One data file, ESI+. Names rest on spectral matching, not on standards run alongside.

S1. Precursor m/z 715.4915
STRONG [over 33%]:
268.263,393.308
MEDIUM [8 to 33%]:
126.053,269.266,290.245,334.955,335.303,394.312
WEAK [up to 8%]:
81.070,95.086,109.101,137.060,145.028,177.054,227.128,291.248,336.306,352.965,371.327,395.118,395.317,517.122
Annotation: Unassigned. Eluted at 4.9 min.

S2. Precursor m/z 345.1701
STRONG [over 33%]:
163.003
MEDIUM [8 to 33%]:
226.216,241.235
WEAK [up to 8%]:
81.070,91.055,95.086,107.086,109.101,119.086,121.101,144.993 [C3H6NaO3S+],164.007,164.998,181.014,227.220,240.232,242.238,345.169 [precursor]
Annotation: C15H30NaO5S+; most likely C15H30O5S as [M+Na]+. No structure assigned. Likely class: Fatty Acyls. Eluted at 4.9 min.
Candidates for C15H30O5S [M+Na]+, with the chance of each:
1-dodecanoyloxypropane-1-sulfonic acid, CCCCCCCCCCCC(=O)OC(CC)S(=O)(=O)O (0.06)
2-hydroxypropylsulfonyl dodecanoate, CCCCCCCCCCCC(=O)OS(=O)(=O)CC(C)O (0.04)
something else (0.90)

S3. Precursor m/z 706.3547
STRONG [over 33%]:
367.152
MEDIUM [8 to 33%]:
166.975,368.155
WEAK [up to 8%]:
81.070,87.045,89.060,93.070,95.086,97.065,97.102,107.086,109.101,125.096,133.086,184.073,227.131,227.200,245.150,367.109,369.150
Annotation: No annotation. Eluted at 5.0 min.

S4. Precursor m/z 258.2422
STRONG [over 33%]:
76.076 [C3H10NO+ (loss of C12H22O)]
MEDIUM [8 to 33%]:
76.040,95.086 [C7H11+ (loss of C8H21NO2)],240.232 [C15H30NO+ (loss of H2O)],258.242 [precursor]
WEAK [up to 8%]:
77.080,81.070 [C6H9+ (loss of C9H23NO2)],83.086 [C6H11+ (loss of C9H21NO2)],85.102 [C6H13+ (loss of C9H19NO2)],90.055,97.101 [C7H13+ (loss of C8H19NO2)],99.081,109.101 [C8H13+ (loss of C7H19NO2)],123.117 [C9H15+ (loss of C6H17NO2)],125.096,183.174 [C12H23O+ (loss of C3H9NO)],184.178,189.112,241.215 [C15H29O2+ (loss of NH3)],241.236
Annotation: Neutral formula C15H31NO2 ([M+H]+); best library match Lauric isopropanolamide, SMILES N(CC(C)O)C(=O)CCCCCCCCCCC. Chain isomers are possible. (Lipids and lipid-like molecules / Fatty Acyls). Eluted at 5.1 min.

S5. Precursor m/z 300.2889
STRONG [over 33%]:
300.289 [precursor]
MEDIUM [8 to 33%]:
104.071 [C4H10NO2+ (loss of C14H28)],106.087 [C4H12NO2+ (loss of C14H26)],226.216 [C14H28NO+ (loss of C4H10O)]
WEAK [up to 8%]:
81.070 [C6H9+],83.086 [C6H11+],85.102 [C6H13+],88.076 [C4H10NO+],93.070,95.086 [C7H11+],97.102 [C7H13+],99.092,107.086,109.101 [C8H13+ (loss of C10H25NO2)],117.055,120.102 [C5H14NO2+ (loss of C13H24)],123.117 [C9H15+ (loss of C9H23NO2)],240.232 [C15H30NO+ (loss of C3H8O)],241.216 [C15H29O2+ (loss of C3H9N)],268.263 [C17H34NO+ (loss of CH4O)],269.267,282.279 [C18H36NO+ (loss of H2O)]
Annotation: The ion is C18H38NO2+. Eluted at 5.1 min.

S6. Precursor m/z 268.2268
STRONG [over 33%]:
98.060 [C5H8NO+ (loss of C11H22O)]
MEDIUM [8 to 33%]:
95.086 [C7H11+ (loss of C9H19NO2)],268.227 [precursor]
WEAK [up to 8%]:
81.070 [C6H9+ (loss of C10H21NO2)],83.086,85.065,85.102,86.061 [C4H8NO+ (loss of C12H22O)],93.070,97.065,99.064,99.081,107.086,109.101 [C8H13+ (loss of C8H17NO2)],121.101,123.117,135.117,149.132,191.179,209.190,215.179,251.200 [C16H27O2+ (loss of NH3)]
Annotation: The ion is C16H30NO2+. Eluted at 5.1 min.

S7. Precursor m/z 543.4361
STRONG [over 33%]:
90.055 [C3H8NO2+]
MEDIUM [8 to 33%]:
91.059,272.222 [C15H30NO3+],273.225
WEAK [up to 8%]:
85.102,92.060,95.086,109.101,183.174,274.227
Annotation: The ion is C30H59N2O6+. Likely class: Carboxylic acids and derivatives. Eluted at 5.2 min.
Candidates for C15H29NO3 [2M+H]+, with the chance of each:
N-Dodecanoyl-N-methylglycine, CCCCCCCCCCCC(=O)N(C)CC(=O)O (0.30)
2-(dodecanoylamino)propanoic acid, CCCCCCCCCCCC(=O)NC(C)C(=O)O (0.07)
something else (0.63)

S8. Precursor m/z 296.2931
STRONG [over 33%]:
296.294 [precursor]
WEAK [up to 8%]:
81.070 [C6H9+],83.086 [C6H11+],85.102 [C6H13+],95.086 [C7H11+],97.101 [C7H13+ (loss of C12H25NO)],109.102 [C8H13+ (loss of C11H25NO)],121.103,123.117 [C9H15+ (loss of C10H23NO)],135.119,239.237 [C16H31O+ (loss of C3H7N)],279.237
Annotation: The ion is C19H38NO+. Possibly formed in the source. Eluted at 5.2 min.

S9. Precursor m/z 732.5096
STRONG [over 33%]:
89.060 [C4H9O2+],227.200 [C14H27O2+]
MEDIUM [8 to 33%]:
133.086 [C6H13O3+],228.204,297.240
WEAK [up to 8%]:
87.045 [C4H7O2+],90.063,95.086,99.044,101.060,134.089,145.086 [C7H13O3+],177.112 [C8H17O4+],189.112,195.122,215.127,229.206,239.149,298.243,715.484
Annotation: C35H74NO14+; most likely C35H70O14 as [M+NH4]+. No structure assigned. Eluted at 5.2 min.
Candidates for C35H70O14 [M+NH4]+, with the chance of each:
CCCCCCCCCCCC(=O)OCCOCCOCCOCCOCCOCCOCCOCCOCCOCCOCC(O)CO (in silico) (0.06)
CCCCCCCCCCCC(=O)OCCOCCOCCOCCOCCOCCOCC(O)COCCOCCOCCOCCO (in silico) (0.05)
CCCCCCCCCCCC(=O)OCCOCC(O)COCCOCCOCCOCCOCCOCCOCCOCCOCCO (in silico) (0.04)
something else (0.85)

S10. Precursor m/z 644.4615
STRONG [over 33%]:
227.200 [C14H27O2+]
MEDIUM [8 to 33%]:
89.060 [C4H9O2+],133.086 [C6H13O3+],228.204
WEAK [up to 8%]:
85.102,87.045,90.055,90.063,95.086,101.060,109.101,134.089,145.086 [C7H13O3+],177.112,189.112,627.431
Annotation: C31H66NO12+; most likely C31H62O12 as [M+NH4]+. No structure assigned. Eluted at 5.2 min.
Candidates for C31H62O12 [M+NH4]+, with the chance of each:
CCCCCCCCCCCC(=O)OCCOCCOCCOCCOCCOCCOCCOCCOCC(O)CO (0.21)
CCCCCCCCCCCC(=O)OCCOCCOCCOCCOCC(O)COCCOCCOCCOCCO (in silico) (0.06)
CCCCCCCCCCCC(=O)OCCOCC(O)COCCOCCOCCOCCOCCOCCOCCO (in silico) (0.05)
something else (0.68)

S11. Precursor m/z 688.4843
STRONG [over 33%]:
227.200 [C14H27O2+]
MEDIUM [8 to 33%]:
89.060 [C4H9O2+],133.086 [C6H13O3+],228.204
WEAK [up to 8%]:
87.045,90.063,95.086,101.060 [C5H9O2+],109.101,134.089,145.086 [C7H13O3+],177.112 [C8H17O4+],189.112,195.122,671.459
Annotation: C33H70NO13+; most likely C33H66O13 as [M+NH4]+. No structure assigned. Eluted at 5.2 min.
Candidates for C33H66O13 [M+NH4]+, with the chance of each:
CCCCCCCCCCCC(=O)OCCOCCOCCOCCOCCOCC(O)COCCOCCOCCOCCO (in silico) (0.09)
CCCCCCCCCCCC(=O)OCCOCCOCCOCCOCCOCCOCCOCCOCCOCC(O)CO (in silico) (0.05)
something else (0.86)

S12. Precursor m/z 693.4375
STRONG [over 33%]:
693.439 [precursor]
MEDIUM [8 to 33%]:
341.266 [C18H38NaO4+]
WEAK [up to 8%]:
81.070 [C6H9+],87.045 [C4H7O2+],89.060 [C4H9O2+],93.070 [C7H9+],95.086 [C7H11+],97.101 [C7H13+],107.086 [C8H11+],109.102 [C8H13+],125.096 [C8H13O+],133.086 [C6H13O3+],133.101 [C10H13+],184.073,227.127 [C12H19O4+],227.200 [C14H27O2+],297.240 [C16H34NaO3+],298.243,338.267,342.269,343.271,493.262 [C21H42NaO11+]
Annotation: C33H66NaO13+; most likely C33H66O13 as [M+Na]+. No structure assigned. Another ion of the same compound would help confirm this. Eluted at 5.2 min.

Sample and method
Sample origin: Homo sapiens
Acquired on: Q Exactive
Preparation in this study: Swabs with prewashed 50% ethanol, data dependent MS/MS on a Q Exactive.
Extract: 50% ethanol swab
Material: skin or object surface swab
Project: MS Group 4 Person 4.1 through 4.4
